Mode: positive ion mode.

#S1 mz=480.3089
339.2897/1.000 C21H39O3+|89.0598/0.253 C4H9O2+|145.1224/0.147 C8H17O2+|95.0856/0.115 C7H11+|308.2951/0.099 C20H38NO+|81.0701/0.092 C6H9+|109.1013/0.081 C8H13+|155.0106/0.077 C3H8O5P+|83.0857/0.074 C6H11+|121.1013/0.058 C9H13+|97.1013/0.055 C7H13+|135.1169/0.052 C10H15+|107.0855/0.045 C8H11+|93.0700/0.039|265.2528/0.037|123.1168/0.031
What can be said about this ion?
Level 3: LPE 18:1 | C23H46NO7P | [M+H]+. Retention time: 10.4 min.

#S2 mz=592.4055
87.0442/1.000 C4H7O2+|277.2165/0.236 C18H29O2+|121.0649/0.174 C8H9O+|233.1903/0.159 C16H25O+|89.0598/0.145 C4H9O2+|165.0913/0.131 C10H13O2+|131.0704/0.118 C6H11O3+|133.0860/0.092 C6H13O3+|147.0806/0.084 C10H11O+|321.2430/0.053 C20H33O3+|209.1173/0.052 C12H17O3+|135.0806/0.049 C9H11O+|219.1226/0.044 C10H19O5+|175.0968/0.042 C8H15O4+|149.0962/0.038|574.3950/0.038|157.0865/0.036|93.0699/0.032|95.0492/0.032|319.2271/0.031
Which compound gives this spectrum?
Ion C30H58NO10+, likely [M+NH4]+ of C30H54O10; structure open. Retention time: 10.4 min.

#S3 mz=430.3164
315.1805/1.000 C16H27O6+|89.0598/0.853|121.0648/0.751 C8H9O+|133.0860/0.643|165.0911/0.539 C10H13O2+|413.2901/0.374 C23H41O6+ loss of NH3|263.2007/0.252|219.1745/0.236 C15H23O+|209.1172/0.209 C12H17O3+|147.0805/0.134 C10H11O+|177.1124/0.101|93.0699/0.092 C7H9+|227.1275/0.072 C12H19O4+|135.0805/0.043 C9H11O+|271.1538/0.043 C14H23O5+|87.0442/0.042 C4H7O2+|163.1117/0.042 C11H15O+|227.0919/0.038|307.2271/0.036
Annotation?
Ion C23H44NO6+, likely [M+NH4]+ of C23H40O6; structure open. Retention time: 10.3 min.

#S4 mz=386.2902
271.1542/1.000 C14H23O5+|121.0649/0.600 C8H9O+|89.0598/0.417|165.0911/0.406 C10H13O2+|133.0860/0.215|369.2644/0.130 C21H37O5+ loss of NH3|209.1172/0.126 C12H17O3+|114.0914/0.109|93.0700/0.090 C7H9+|95.0856/0.073 C7H11+|256.1548/0.066 C13H22NO4+|219.1745/0.063|263.2015/0.063|147.0806/0.062 C10H11O+|177.1124/0.060|81.0701/0.060 C6H9+|224.1285/0.057|109.1013/0.053 C8H13+|297.2795/0.048 C19H37O2+ loss of C2H3NO3|183.1016/0.044 C10H15O3+|263.2375/0.039|96.0809/0.038
What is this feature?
Ion formula C21H40NO5+; adduct and structure open. Retention time: 10.3 min.

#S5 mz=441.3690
198.1490/1.000 C11H20NO2+|313.2488/0.511 C17H33N2O3+|226.1441/0.404 C12H20NO3+|170.1541/0.239 C10H20NO+|98.0965/0.176 C6H12N+|295.2384/0.134 C17H31N2O2+|81.0701/0.087 C6H9+|107.0857/0.078 C8H11+|87.0442/0.072 C4H7O2+|95.0857/0.066 C7H11+|109.1013/0.062 C8H13+|99.0805/0.061 C6H11O+|135.0806/0.059 C9H11O+|121.0648/0.058 C8H9O+|369.3109/0.055 C21H41N2O3+ loss of C4H8O|111.1170/0.053 C8H15+|93.0700/0.052 C7H9+|133.1013/0.050 C10H13+|119.0857/0.049 C9H11+|121.1014/0.049 C9H13+|109.0650/0.046 C7H9O+|85.0650/0.045 C5H9O+
What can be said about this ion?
Ion formula C25H49N2O4+; adduct and structure open. Retention time: 10.3 min.

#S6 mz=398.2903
87.0442/1.000 C4H7O2+|135.0805/0.323 C9H11O+|121.0649/0.292 C8H9O+|251.1280/0.209|131.0704/0.171 C6H11O3+|398.2938/0.154 precursor|145.0649/0.147 C10H9O+|163.0755/0.142 C10H11O2+|165.0912/0.140 C10H13O2+|247.2059/0.127 C17H27O+|147.0805/0.109 C10H11O+|309.2064/0.102 C18H29O4+ loss of C4H11NO|183.1017/0.090 C10H15O3+|233.1902/0.078 C16H25O+|277.2159/0.074 C18H29O2+|275.2011/0.071|363.2541/0.065 C22H35O4+ loss of H2O + NH3|89.0598/0.064|93.0700/0.051 C7H9+|257.1903/0.044|107.0856/0.044 C8H11+|207.1018/0.042 C12H15O3+
What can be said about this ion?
Ion C22H40NO5+, likely [M+NH4]+ of C22H36O5; structure open. Retention time: 10.3 min.

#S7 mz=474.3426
89.0598/1.000|133.0860/0.726|121.0648/0.557 C8H9O+|359.2066/0.499 C18H31O7+|165.0911/0.462 C10H13O2+|263.2007/0.455|457.3163/0.401 C25H45O7+ loss of NH3|219.1745/0.308 C15H23O+|177.1123/0.181|209.1172/0.155 C12H17O3+|147.0805/0.154 C10H11O+|87.0441/0.094 C4H7O2+|307.2270/0.079|93.0699/0.078 C7H9+|271.1539/0.065 C14H23O5+|163.1117/0.053 C11H15O+|135.0804/0.047 C9H11O+|149.0962/0.044 C10H13O+|315.1806/0.041 C16H27O6+|167.1067/0.041 C10H15O2+|191.1068/0.035
Identity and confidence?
Ion C25H48NO7+, likely [M+NH4]+ of C25H44O7; structure open. Class: Benzene and substituted derivatives. Retention time: 10.3 min.

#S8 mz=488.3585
87.0442/1.000 C4H7O2+|103.0391/0.715 C4H7O3+|488.3598/0.567 precursor|319.2273/0.514|121.0649/0.431 C8H9O+|135.0806/0.401 C9H11O+|165.0913/0.366 C10H13O2+|131.0705/0.347 C6H11O3+|179.1068/0.303 C11H15O2+|207.1017/0.286 C12H15O3+|89.0598/0.254|133.0860/0.231|241.1432/0.206 C13H21O4+|373.1854/0.200|407.2817/0.199|161.0964/0.198 C11H13O+|470.3483/0.190 C26H48NO6+ loss of H2O|263.2013/0.184 C17H27O2+|147.0806/0.167 C10H11O+|295.1547/0.163|175.0972/0.158 C8H15O4+|107.0855/0.148 C8H11+
What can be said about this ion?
Ion C26H50NO7+, likely [M+NH4]+ of C26H46O7; structure open. Retention time: 10.2 min.

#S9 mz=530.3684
87.0442/1.000 C4H7O2+|530.3687/0.306 precursor|121.0649/0.242 C8H9O+|277.2165/0.224 C18H29O2+|89.0598/0.214|165.0912/0.189 C10H13O2+|233.1903/0.176 C16H25O+|133.0860/0.131|131.0703/0.111 C6H11O3+|147.0805/0.094 C10H11O+|209.1173/0.071 C12H17O3+|271.1539/0.069 C14H23O5+|207.1015/0.041 C12H15O3+|135.0807/0.040 C9H11O+|93.0699/0.034|175.0967/0.033|315.1805/0.033|163.0753/0.031|149.0962/0.031
Best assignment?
Ion C28H52NO8+, likely [M+NH4]+ of C28H48O8; structure open. Retention time: 10.4 min.

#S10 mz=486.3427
87.0442/1.000 C4H7O2+|121.0648/0.292 C8H9O+|486.3427/0.273 precursor|165.0911/0.206 C10H13O2+|277.2164/0.196 C18H29O2+|233.1902/0.167 C16H25O+|131.0703/0.115 C6H11O3+|147.0805/0.105 C10H11O+|89.0598/0.101|271.1540/0.074 C14H23O5+|209.1172/0.071 C12H17O3+|135.0805/0.064 C9H11O+|163.0755/0.060 C10H11O2+|251.1279/0.059 C14H19O4+|207.1017/0.058 C12H15O3+|133.0859/0.057|247.2057/0.048 C17H27O+|319.2271/0.039|93.0699/0.036|275.2008/0.036|161.0962/0.032
Identity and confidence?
Ion C26H48NO7+, likely [M+NH4]+ of C26H44O7; structure open. Retention time: 10.4 min.

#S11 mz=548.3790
87.0442/1.000 C4H7O2+|121.0648/0.225 C8H9O+|277.2164/0.211 C18H29O2+|165.0911/0.175 C10H13O2+|233.1902/0.162 C16H25O+|89.0598/0.118 C4H9O2+|131.0703/0.118 C6H11O3+|133.0860/0.088 C6H13O3+|147.0805/0.086 C10H11O+|209.1173/0.067 C12H17O3+|319.2270/0.060|321.2426/0.045|207.1016/0.044 C12H15O3+|219.1227/0.042 C10H19O5+|315.1806/0.042 C16H27O6+|530.3688/0.041 C28H52NO8+ loss of H2O|175.0968/0.040 C8H15O4+|135.0804/0.038|401.2173/0.032
Best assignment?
Ion C28H54NO9+, likely [M+NH4]+ of C28H50O9; structure open. Retention time: 10.3 min.

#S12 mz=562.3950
89.0598/1.000 C4H9O2+|133.0860/0.830 C6H13O3+|263.2008/0.475 C17H27O2+|219.1746/0.317 C15H23O+|121.0648/0.278 C8H9O+|165.0911/0.230 C10H13O2+|545.3690/0.219 C29H53O9+ loss of NH3|177.1124/0.192 C8H17O4+|147.0804/0.180 C10H11O+|87.0442/0.174 C4H7O2+|83.0494/0.099 C5H7O+|447.2588/0.092 C22H39O9+|307.2273/0.088 C19H31O3+|209.1169/0.078 C12H17O3+|93.0699/0.074 C7H9+|149.0962/0.072 C10H13O+|135.0805/0.064 C9H11O+|163.1120/0.057 C11H15O+|131.0705/0.056 C6H11O3+|191.1067/0.054 C12H15O2+|109.0649/0.052 C7H9O+|562.3964/0.052 precursor
What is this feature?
Ion C29H56NO9+, likely [M+NH4]+ of C29H52O9; structure open. Class: Benzene and substituted derivatives. Retention time: 10.3 min.

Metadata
Source given for the study: environmental samples
MS platform: Q Exactive
Study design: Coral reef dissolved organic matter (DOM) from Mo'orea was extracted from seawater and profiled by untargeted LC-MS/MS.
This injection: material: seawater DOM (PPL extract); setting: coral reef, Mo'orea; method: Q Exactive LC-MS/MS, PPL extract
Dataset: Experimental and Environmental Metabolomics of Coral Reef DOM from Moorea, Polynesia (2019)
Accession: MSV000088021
